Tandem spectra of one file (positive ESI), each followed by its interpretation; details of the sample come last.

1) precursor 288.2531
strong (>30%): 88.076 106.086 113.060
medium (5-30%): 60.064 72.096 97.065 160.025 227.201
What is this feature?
Lauryl diethanolamide, CCCCCCCCCCCC(=O)N(CCO)CCO or a close isomer (C16H33NO3, [M+H]+). Likely class: Fatty Acyls. It comes off at 24 s. CE 30.
Peak formulas, by exact mass: m/z 88.076 C4H10NO+; m/z 97.065 C6H9O+ (loss of C10H25NO2); m/z 106.086 C4H12NO2+ (loss of C12H22O); m/z 113.060 C6H9O2+ (loss of C10H25NO)
Structure candidates for C16H33NO3 [M+H]+, most likely first: Lauryl diethanolamide, CCCCCCCCCCCC(=O)N(CCO)CCO, p=15%; not listed, p=85%

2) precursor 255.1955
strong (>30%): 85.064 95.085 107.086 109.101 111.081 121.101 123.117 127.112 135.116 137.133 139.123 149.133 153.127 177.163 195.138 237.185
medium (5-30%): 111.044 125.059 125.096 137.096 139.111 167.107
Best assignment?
C15H27O3+; most likely C15H26O3 as [M+H]+. No structure assigned. It comes off at 52 s. CE 30.
Peak formulas, by exact mass: m/z 85.064 C5H9O+ (loss of C10H18O2); m/z 95.085 C7H11+ (loss of C8H16O3); m/z 107.086 C8H11+ (loss of C7H16O3); m/z 109.101 C8H13+ (loss of C7H14O3); m/z 111.044 C6H7O2+ (loss of C9H20O); m/z 111.081 C7H11O+ (loss of C8H16O2); m/z 121.101 C9H13+ (loss of C6H14O3); m/z 123.117 C9H15+ (loss of C6H12O3); m/z 125.059 C7H9O2+ (loss of C8H18O); m/z 125.096 C8H13O+ (loss of C7H14O2); m/z 127.112 C8H15O+ (loss of C7H12O2); m/z 135.116 C10H15+ (loss of C5H12O3); m/z 137.096 C9H13O+ (loss of C6H14O2); m/z 137.133 C10H17+ (loss of C5H10O3); m/z 139.111 C9H15O+ (loss of C6H12O2); m/z 153.127 C10H17O+ (loss of C5H10O2); m/z 167.107 C10H15O2+ (loss of C5H12O); m/z 177.163 C13H21+ (loss of C2H6O3); m/z 195.138 C12H19O2+ (loss of C3H8O); m/z 237.185 C15H25O2+ (loss of H2O)
Structure candidates for C15H26O3 [M+H]+, most likely first: 6-Acetoxydihydrotheaspirane, CC(=O)OC1(C)CCCC(C)(C)C12CCC(C)O2, p=35%; not listed, p=65%

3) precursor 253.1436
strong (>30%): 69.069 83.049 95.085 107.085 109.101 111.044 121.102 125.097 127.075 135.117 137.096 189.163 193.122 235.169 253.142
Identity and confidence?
The ion is C14H21O4+. It comes off at 56 s. CE 30.
Peak formulas, by exact mass: m/z 69.069 C5H9+ (loss of C9H12O4); m/z 83.049 C5H7O+ (loss of C9H14O3); m/z 95.085 C7H11+ (loss of C7H10O4); m/z 107.085 C8H11+ (loss of C6H10O4); m/z 109.101 C8H13+ (loss of C6H8O4); m/z 111.044 C6H7O2+ (loss of C8H14O2); m/z 121.102 C9H13+ (loss of C5H8O4); m/z 125.097 C8H13O+ (loss of C6H8O3); m/z 127.075 C7H11O2+ (loss of C7H10O2); m/z 135.117 C10H15+ (loss of C4H6O4); m/z 137.096 C9H13O+ (loss of C5H8O3); m/z 193.122 C12H17O2+ (loss of C2H4O2); m/z 253.142 precursor

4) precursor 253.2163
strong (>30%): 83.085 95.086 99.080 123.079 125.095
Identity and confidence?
The ion is C16H29O2+. It comes off at 71 s. CE 30.
Peak formulas, by exact mass: m/z 83.085 C6H11+ (loss of C10H18O2); m/z 95.086 C7H11+ (loss of C9H18O2); m/z 99.080 C6H11O+ (loss of C10H18O); m/z 125.095 C8H13O+ (loss of C8H16O)
Structure candidates for C16H28O2 [M+H]+, most likely first: 3-methylcyclopentadecane-1,5-dione, CC1CC(=O)CCCCCCCCCCC(=O)C1, p=18%; Linalyl hexanoate, C=CC(C)(CCC=C(C)C)OC(=O)CCCCC, p=7%; not listed, p=75%

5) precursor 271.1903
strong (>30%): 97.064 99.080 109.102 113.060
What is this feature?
The ion is C15H27O4+. It comes off at 89 s. CE 30.
Peak formulas, by exact mass: m/z 97.064 C6H9O+ (loss of C9H18O3); m/z 99.080 C6H11O+ (loss of C9H16O3); m/z 109.102 C8H13+ (loss of C7H14O4); m/z 113.060 C6H9O2+ (loss of C9H18O2)

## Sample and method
Organism or sample type: Caenorhabditis elegans
MS platform: Thermo Orbitrap ID-X Tribrid
This injection: genotype: wild type; method: positive mode lipidomics, C18; material: whole worms (day 1 adults); medium: NGM plates with OP50, 51 mM NaCl; time: day 1 adult; sample source: C.Elegans tissue
Data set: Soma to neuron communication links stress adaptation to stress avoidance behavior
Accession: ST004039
